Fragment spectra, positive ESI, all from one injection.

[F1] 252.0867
>20%: 91.0548 [C7H7+ benzyl/tropylium]; 134.0448 [C4H8NO4+ from *NC(CC(=O)O)C(=O)O]; 88.0399 [C3H6NO2+]; 74.0244 [C2H4NO2+]
5-20%: 163.0390; 116.0345 [C4H6NO3+]; 136.0618; 234.0764 [C12H12NO4+]
<5%: 90.0919; 252.0871 [C12H14NO5+ (precursor)]; 206.0813 [C11H12NO3+]; 72.0815; 136.0756 [C8H10NO+ from *NC(=O)Cc1ccccc1]; 135.0437; 120.0810
Identity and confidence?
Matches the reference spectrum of Phenylacetylaspartic acid. Formula C12H13NO5, ion [M+H]+, structure O=C(O)CC(NC(=O)Cc1ccccc1)C(=O)O. (Organic acids and derivatives / Carboxylic acids and derivatives). Collision energy 27.5.

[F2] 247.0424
>20%: 247.0424 [C7H12NaO8+ (precursor)]; 229.0319 [C7H10NaO7+]
<5%: 98.9845; 175.0432; 72.0814; 119.0186; 85.0289 [C4H5O2+]; 84.9466; 237.9538
Best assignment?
Likely formula C7H12O8 ([M+Na]+, ion C7H12NaO8+). Collision energy 27.5.
Chance of each structure for C7H12O8 [M+Na]+: 2,3,4,5,6-pentahydroxy-7-oxoheptanoic acid, O=CC(O)C(O)C(O)C(O)C(O)C(=O)O 0.08; 2,3-dihydroxy-3-(3,4,5-trihydroxyoxolan-2-yl)propanoic acid, O=C(O)C(O)C(O)C1OC(O)C(O)C1O 0.07; 2,3,4,5-tetrahydroxyheptanedioic acid, O=C(O)CC(O)C(O)C(O)C(O)C(=O)O 0.04; not listed 0.81

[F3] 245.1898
>20%: 245.1897 [C17H25O+ (precursor)]; 173.1324 [C13H17+]; 105.0702 [C8H9+]; 91.0548 [C7H7+]; 131.0855 [C10H11+]; 145.1012 [C11H13+]; 119.0857 [C9H11+]; 133.1012 [C10H13+]; 81.0705 [C6H9+]; 227.1794 [C17H23+]; 159.1167 [C12H15+]; 147.1167 [C11H15+]; 79.0548 [C6H7+]; 117.0701 [C9H9+]
5-20%: 67.0550 [C5H7+]; 93.0702 [C7H9+]; 95.0860 [C7H11+]; 107.0858 [C8H11+]
Annotation?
The ion is C17H25O+. Collision energy 27.5.

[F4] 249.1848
>20%: 189.1637 [C14H21+]; 249.1847 [C16H25O2+ (precursor)]; 119.0857 [C9H11+]; 133.1012 [C10H13+]; 105.0702 [C8H9+]; 147.1169 [C11H15+]; 231.1379; 95.0860 [C7H11+]; 107.0858 [C8H11+]; 135.1167 [C10H15+]; 93.0703 [C7H9+]
5-20%: 121.1013 [C9H13+]; 109.1015 [C8H13+]; 145.1011 [C11H13+]; 69.0707 [C5H9+]; 81.0706 [C6H9+]; 91.0547 [C7H7+]; 231.1736 [C16H23O+]
Best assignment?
The ion is C16H25O2+. Collision energy 27.5.

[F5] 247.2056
>20%: 247.2057 [C17H27O+ (precursor)]; 93.0704 [C7H9+]; 79.0549 [C6H7+]; 121.1013 [C9H13+]; 135.1168 [C10H15+]; 107.0859 [C8H11+]; 81.0705 [C6H9+]; 67.0550 [C5H7+]; 95.0860 [C7H11+]; 229.1950 [C17H25+]; 91.0547 [C7H7+]; 105.0702 [C8H9+]; 147.1168 [C11H15+]; 119.0858 [C9H11+]; 145.1012 [C11H13+]; 131.0855 [C10H11+]; 149.1324 [C11H17+]
5-20%: 133.1011 [C10H13+]
What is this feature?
The ion is C17H27O+. Collision energy 27.5.

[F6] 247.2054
>20%: 93.0704 [C7H9+]; 79.0548 [C6H7+]; 135.1168 [C10H15+]; 247.2055 [C17H27O+ (precursor)]; 67.0550 [C5H7+]; 107.0859 [C8H11+]; 91.0547 [C7H7+]; 121.1013 [C9H13+]; 81.0705 [C6H9+]; 95.0860 [C7H11+]; 105.0703 [C8H9+]
5-20%: 133.1012 [C10H13+]; 119.0857 [C9H11+]; 131.0856 [C10H11+]; 149.1325 [C11H17+]; 69.0706 [C5H9+]; 55.0550 [C4H7+]; 109.1015 [C8H13+]
Which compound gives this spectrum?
The ion is C17H27O+. Collision energy 27.5.

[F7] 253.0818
>20%: 162.0549 [C9H8NO2+]; 146.0599 [C9H8NO+]; 98.9846; 134.0600 [C8H8NO+]; 253.0818 [C11H13N2O5+ (precursor)]; 207.0763 [C10H11N2O3+]
5-20%: 164.0340 [C8H6NO3+]; 220.0838; 74.0244 [C2H4NO2+]; 190.0495 [C10H8NO3+]; 161.0709 [C9H9N2O+]; 189.0658 [C10H9N2O2+]; 219.0765; 173.0710 [C10H9N2O+]; 236.0795; 118.0653 [C8H8N+]; 235.0713 [C11H11N2O4+]; 236.0553 [C11H10NO5+]
Identity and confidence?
Likely formula C11H12N2O5 ([M+H]+, ion C11H13N2O5+). Collision energy 27.5.

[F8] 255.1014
>20%: 255.1014 [C16H15O3+ (precursor)]; 131.0492 [C9H7O+]; 107.0495 [C7H7O+]; 161.0597 [C10H9O2+]
5-20%: 137.0596 [C8H9O2+]; 105.0703 [C8H9+]; 240.0780; 133.0649 [C9H9O+]; 195.0805 [C14H11O+]; 227.1060 [C15H15O2+]; 103.0547 [C8H7+]; 224.0830; 123.0441 [C7H7O2+]
<5%: 121.0648 [C8H9O+]; 149.0599 [C9H9O2+]; 98.9846; 212.0826; 223.0752 [C15H11O2+]
Identity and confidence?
The ion is C16H15O3+. Collision energy 27.5.

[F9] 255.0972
>20%: 123.0554 [C6H7N2O+]
5-20%: 106.0290 [C6H4NO+]
<5%: 124.0394; 73.0291 [C3H5O2+]; 57.0343 [C3H5O+]; 85.0290 [C4H5O2+]; 133.0495 [C5H9O4+ from *C1OC(CO)C(O)C1O]; 55.0187 [C3H3O+]; 69.0343 [C4H5O+]
What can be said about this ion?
C11H15N2O5, seen as [M]+. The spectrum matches Nicotinamide riboside, NC(=O)c1ccc[n+](C2OC(CO)C(O)C2O)c1 (MSI level 2). Compound class: Organic oxygen compounds > Organooxygen compounds. Collision energy 27.5.

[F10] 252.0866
>20%: 91.0547 [C7H7+ benzyl/tropylium]; 134.0448 [C4H8NO4+ from *NC(CC(=O)O)C(=O)O]; 88.0398 [C3H6NO2+]; 74.0244 [C2H4NO2+]
5-20%: 116.0344 [C4H6NO3+]; 136.0617; 234.0763 [C12H12NO4+]
<5%: 252.0868 [C12H14NO5+ (precursor)]; 206.0813 [C11H12NO3+]; 98.9846; 72.0815
Identity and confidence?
Neutral formula C12H13NO5 ([M+H]+); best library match Phenylacetylaspartic acid, SMILES O=C(O)CC(NC(=O)Cc1ccccc1)C(=O)O. (Organic acids and derivatives > Carboxylic acids and derivatives). Collision energy 27.5.

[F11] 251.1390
>20%: 163.0389 [C9H7O3+ caffeoyl acylium]; 72.0815 [C4H10N+ from *CCCCN]; 251.1386 [C13H19N2O3+ (precursor)]
5-20%: 89.1079 [C4H13N2+ from *NCCCCN]; 234.1126 [C13H16NO3+]; 135.0444 [C8H7O2+ from *C=Cc1ccc(O)c(O)c1]; 145.0284; 98.9846; 249.1964; 98.0968 [C6H12N+]; 209.1285 [C11H17N2O2+]; 114.0916 [C6H12NO+]; 117.0337 [C8H5O+]
<5%: 147.0443; 70.0658; 107.0496; 89.0390; 55.0551
Best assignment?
[M+H]+ of C13H18N2O3: Caffeoyl putrescin, NCCCCNC(=O)C=Cc1ccc(O)c(O)c1. Likely class: Cinnamic acids and derivatives. Collision energy 27.5.
Chance of each structure for C13H18N2O3 [M+H]+: Caffeoyl putrescin, NCCCCNC(=O)C=Cc1ccc(O)c(O)c1 0.95; not listed 0.05

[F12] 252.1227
>20%: 252.1229 [C13H18NO4+ (precursor)]; 193.0859 [C11H13O3+]; 161.0597 [C10H9O2+]; 105.0702 [C8H9+]; 133.0649 [C9H9O+]; 191.0940 [C11H13NO2+•]
5-20%: 160.0756 [C10H10NO+]; 237.0995 [C12H15NO4+•]; 210.1122 [C11H16NO3+]; 206.0810 [C11H12NO3+]; 219.0891 [C12H13NO3+•]
<5%: 115.0546 [C9H7+]; 167.0701 [C9H11O3+]; 103.0544 [C8H7+]; 208.0966 [C11H14NO3+]; 79.0548 [C6H7+]; 188.0706 [C11H10NO2+]; 222.0762 [C11H12NO4+]
Identity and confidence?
The ion is C13H18NO4+. Collision energy 27.5.

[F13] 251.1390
>20%: 163.0389 [C9H7O3+ caffeoyl acylium]; 72.0815 [C4H10N+ from *CCCCN]; 251.1390 [C13H19N2O3+ (precursor)]; 89.1078 [C4H13N2+ from *NCCCCN]
5-20%: 135.0441 [C8H7O2+ from *C=Cc1ccc(O)c(O)c1]; 145.0284; 234.1124 [C13H16NO3+]; 117.0337 [C8H5O+]
<5%: 89.0390 [C7H5+]; 110.0716; 180.1018; 107.0496 [C7H7O+]; 233.1658; 147.0441
Best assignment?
Putatively Caffeoyl putrescin (C13H18N2O3, [M+H]+): NCCCCNC(=O)C=Cc1ccc(O)c(O)c1. Compound class: Phenylpropanoids and polyketides > Cinnamic acids and derivatives. Collision energy 27.5.

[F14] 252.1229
>20%: 207.0651 [C11H11O4+]; 175.0389 [C10H7O3+]; 119.0493 [C8H7O+]; 252.1228 [C13H18NO4+ (precursor)]; 147.0439 [C9H7O2+]; 91.0547 [C7H7+]
5-20%: 193.0859 [C11H13O3+]; 72.0451 [C3H6NO+]; 161.0597 [C10H9O2+]; 105.0702 [C8H9+]; 133.0648 [C9H9O+]; 191.0942; 98.9845; 160.0756 [C10H10NO+]
<5%: 179.0704; 237.0992; 157.0392; 180.0727
Identity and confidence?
Likely formula C13H17NO4 ([M+H]+, ion C13H18NO4+). Likely class: Cinnamic acids and derivatives. Collision energy 27.5.
Chance of each structure for C13H17NO4 [M+H]+: COc1cc(C=CC(=O)N(C)C)cc(OC)c1O (in silico) 0.15; N-ethyl-3-(4-hydroxy-3,5-dimethoxyphenyl)prop-2-enamide, CCNC(=O)C=Cc1cc(OC)c(O)c(OC)c1 0.04; not listed 0.81

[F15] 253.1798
>20%: 125.0962 [C8H13O+]; 98.9846; 99.0809 [C6H11O+]; 69.0343 [C4H5O+]; 121.0287 [C7H5O2+]; 95.0860 [C7H11+]; 55.0551 [C4H7+]; 81.0705 [C6H9+]; 253.1806 [C15H25O3+ (precursor)]; 91.0548 [C7H7+]; 133.1013 [C10H13+]; 109.1015 [C8H13+]; 119.0858 [C9H11+]
5-20%: 175.1480 [C13H19+]; 107.0859 [C8H11+]; 67.0550 [C5H7+]; 105.0702 [C8H9+]; 93.0704 [C7H9+]
Which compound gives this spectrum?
The ion is C15H25O3+. Collision energy 27.5.

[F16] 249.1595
>20%: 249.1600 [C14H21N2O2+ (precursor)]; 124.0759 [C7H10NO+]; 231.1487 [C14H19N2O+]; 125.0836; 126.0915 [C7H12NO+]
5-20%: 110.0603 [C6H8NO+]; 145.0648 [C10H9O+]; 117.0701 [C9H9+]; 129.0700 [C10H9+]; 131.0856 [C10H11+]; 159.0803 [C11H11O+]; 185.1324; 217.0494; 188.1436 [C13H18N+]; 81.0705 [C6H9+]; 91.0547 [C7H7+]; 96.0448 [C5H6NO+]; 115.0544 [C9H7+]
What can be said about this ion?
Tentative composition C14H21N2O2+. Collision energy 27.5.

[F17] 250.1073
>20%: 147.0440 [C9H7O2+]; 119.0493 [C8H7O+]
5-20%: 91.0547 [C7H7+]
<5%: 250.1073 [C13H16NO4+ (precursor)]; 86.0606; 72.0815
Which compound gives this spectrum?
The ion is C13H16NO4+. Likely class: Cinnamic acids and derivatives. Collision energy 27.5.

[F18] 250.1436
>20%: 147.0440 [C9H7O2+]; 191.1066 [C12H15O2+]; 233.1173 [C14H17O3+]; 135.0441 [C8H7O2+]; 69.0706 [C5H9+]; 194.0811 [C10H12NO3+]; 204.1382 [C13H18NO+]; 72.0815 [C4H10N+]; 148.0755 [C9H10NO+]; 98.9846; 250.1447 [C14H20NO3+ (precursor)]; 119.0493 [C8H7O+]
5-20%: 177.0546 [C10H9O3+]; 97.0652 [C6H9O+]; 107.0495 [C7H7O+]; 136.0755 [C8H10NO+]; 187.1117 [C13H15O+]; 131.0492 [C9H7O+]
What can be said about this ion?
The ion is C14H20NO3+. Likely class: Carboxylic acids and derivatives. Collision energy 27.5.

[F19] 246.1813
>20%: 246.1810 [C11H24N3O3+ (precursor)]; 100.0760 [C5H10NO+]; 117.1024 [C5H13N2O+]; 58.0659 [C3H8N+]
5-20%: 84.0813 [C5H10N+]; 118.0866 [C5H12NO2+]; 60.0816 [C3H10N+]
<5%: 69.9073; 82.0655 [C5H8N+]; 59.0738; 228.1708; 98.0969; 85.0526; 128.0704; 169.0970; 187.1076
What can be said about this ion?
Likely formula C11H24N3O3 ([M]+, ion C11H24N3O3+). Likely class: Carboxylic acids and derivatives. Collision energy 27.5.
Chance of each structure for C11H24N3O3 [M]+: C[N+](C)(C)CC(=O)NCCCCC(N)C(=O)O 0.22; C[N+](C)(C)CC(=O)NC(CCCCN)C(=O)O (in silico) 0.12; not listed 0.66

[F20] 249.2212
>20%: 67.0550 [C5H7+]; 81.0705 [C6H9+]; 95.0860 [C7H11+]; 249.2215 [C17H29O+ (precursor)]; 109.1014 [C8H13+]; 123.1171 [C9H15+]; 231.1379; 79.0548 [C6H7+]; 93.0703 [C7H9+]
5-20%: 105.0699 [C8H9+]; 231.2116 [C17H27+]; 107.0859 [C8H11+]; 121.1014 [C9H13+]; 119.0859 [C9H11+]; 91.0547 [C7H7+]; 145.1011; 135.1168 [C10H15+]; 133.1013 [C10H13+]
Identity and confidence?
The ion is C17H29O+. Collision energy 27.5.

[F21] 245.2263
>20%: 245.2262 [C18H29+ (precursor)]; 149.1324 [C11H17+]; 95.0861 [C7H11+]; 121.1014 [C9H13+]; 81.0705 [C6H9+]; 109.1016 [C8H13+]; 175.1484 [C13H19+]; 93.0706 [C7H9+]; 107.0858 [C8H11+]; 123.1167 [C9H15+]
5-20%: 119.0853 [C9H11+]; 189.1641 [C14H21+]; 105.0702 [C8H9+]; 133.1012 [C10H13+]; 135.1167 [C10H15+]; 161.1325 [C12H17+]; 67.0548 [C5H7+]; 69.0705 [C5H9+]
Best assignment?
The ion is C18H29+. Collision energy 27.5.

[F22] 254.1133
>20%: 153.0658 [C7H9N2O2+]; 109.0763 [C6H9N2+]; 254.1137 [C11H16N3O4+ (precursor)]
5-20%: 81.0453 [C4H5N2+]
<5%: 114.0552; 69.0455; 72.0815; 123.0554; 108.0685; 208.1089; 107.0606; 56.9656; 147.0439; 236.1016
What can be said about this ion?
Likely formula C11H15N3O4 ([M+H]+, ion C11H16N3O4+). Likely class: Carboxylic acids and derivatives. Collision energy 27.5.

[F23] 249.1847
>20%: 203.1795 [C15H23+]; 133.1012 [C10H13+]; 119.0858 [C9H11+]
5-20%: 147.1168 [C11H15+]; 249.1849 [C16H25O2+ (precursor)]; 95.0860 [C7H11+]; 107.0858 [C8H11+]; 105.0702 [C8H9+]; 55.0551 [C4H7+]; 109.1014 [C8H13+]; 161.1325 [C12H17+]; 121.1012 [C9H13+]; 231.1377; 93.0704 [C7H9+]; 81.0705 [C6H9+]; 153.0909 [C9H13O2+]; 167.1065 [C10H15O2+]; 69.0707 [C5H9+]
What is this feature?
Likely formula C16H24O2 ([M+H]+, ion C16H25O2+). Collision energy 27.5.

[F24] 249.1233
>20%: 133.0284 [C8H5O2+]; 204.1019 [C12H14NO2+]; 147.0440 [C9H7O2+]; 72.0815 [C4H10N+]; 249.1241 [C13H17N2O3+ (precursor)]; 221.1284 [C12H17N2O2+]; 232.0966 [C13H14NO3+]; 134.0600 [C8H8NO+]; 105.0339 [C7H5O+]
5-20%: 119.0494 [C8H7O+]; 86.0970 [C5H12N+]; 231.1374; 70.0659 [C4H8N+]; 77.0391 [C6H5+]; 91.0546 [C7H7+]; 178.0495 [C9H8NO3+]; 55.0551 [C4H7+]; 162.0551 [C9H8NO2+]
Identity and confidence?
The ion is C13H17N2O3+. Collision energy 27.5.
Chance of each structure for C13H16N2O3 [M+H]+: NCCCCNC(=O)C=CC1=CC(=O)C(=O)C=C1 (in silico) 0.17; not listed 0.83

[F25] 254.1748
>20%: 182.1176 [C10H16NO2+]; 254.1750 [C14H24NO3+ (precursor)]; 212.1280 [C11H18NO3+]; 194.1174 [C11H16NO2+]; 98.9758
5-20%: 116.9861; 164.1069 [C10H14NO+]; 177.0070; 147.1168 [C11H15+]; 93.0703 [C7H9+]; 222.0828; 158.9964; 151.0754 [C9H11O2+]; 119.0856 [C9H11+]; 213.0777; 95.0860 [C7H11+]; 236.1641 [C14H22NO2+]; 81.0704 [C6H9+]
Annotation?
Likely formula C14H23NO3 ([M+H]+, ion C14H24NO3+). Collision energy 27.5.

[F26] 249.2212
>20%: 81.0705 [C6H9+]; 67.0550 [C5H7+]; 95.0860 [C7H11+]; 231.1379; 93.0704 [C7H9+]; 79.0549 [C6H7+]; 91.0547 [C7H7+]; 249.2212 [C17H29O+ (precursor)]; 105.0702 [C8H9+]; 109.1015 [C8H13+]
5-20%: 133.1012 [C10H13+]; 107.0859 [C8H11+]; 231.2108 [C17H27+]; 119.0857 [C9H11+]; 145.1013; 123.1170 [C9H15+]; 69.0706 [C5H9+]; 161.1323 [C12H17+]
Which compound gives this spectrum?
The ion is C17H29O+. Collision energy 27.5.

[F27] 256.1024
>20%: 124.0395; 189.0393 [C7H9O6+]; 85.0290 [C4H5O2+]; 138.0549
5-20%: 115.0392 [C5H7O3+]; 129.0184 [C5H5O4+]; 57.0344 [C3H5O+]; 161.0444 [C6H9O5+]; 203.0548 [C8H11O6+]; 157.0133 [C6H5O5+]; 101.0237 [C4H5O3+]; 251.0251; 73.0292 [C3H5O2+]; 123.0554; 145.0495 [C6H9O4+]; 133.0494 [C5H9O4+]; 143.0339 [C6H7O4+]; 61.0293 [C2H5O2+]
What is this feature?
The ion is C8H18NO8+. Collision energy 27.5.

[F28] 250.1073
>20%: 147.0440 [C9H7O2+]; 250.1074 [C13H16NO4+ (precursor)]; 119.0494 [C8H7O+]
5-20%: 152.0569; 91.0548 [C7H7+]; 72.0815 [C4H10N+]; 98.9846; 178.0625
<5%: 105.0702; 232.1409; 161.0596; 86.0606; 133.0649
Annotation?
The ion is C13H16NO4+. Likely class: Cinnamic acids and derivatives. Collision energy 27.5.

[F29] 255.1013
>20%: 255.1015 [C16H15O3+ (precursor)]; 131.0492 [C9H7O+]; 107.0495 [C7H7O+]; 161.0598 [C10H9O2+]
5-20%: 137.0598 [C8H9O2+]; 105.0703 [C8H9+]; 133.0648 [C9H9O+]; 224.0832; 195.0805 [C14H11O+]; 240.0778; 227.1066 [C15H15O2+]; 123.0444 [C7H7O2+]; 223.0758 [C15H11O2+]; 121.0649 [C8H9O+]; 103.0546 [C8H7+]
<5%: 149.0599 [C9H9O2+]; 91.0548; 212.0844
Annotation?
The ion is C16H15O3+. Collision energy 27.5.

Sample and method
Organism listed for the study: Ormosia hosiei
Instrument: Q Exactive
Study: Reference metabolome of Ormosia hosiei, several tissues, redundant spectra removed
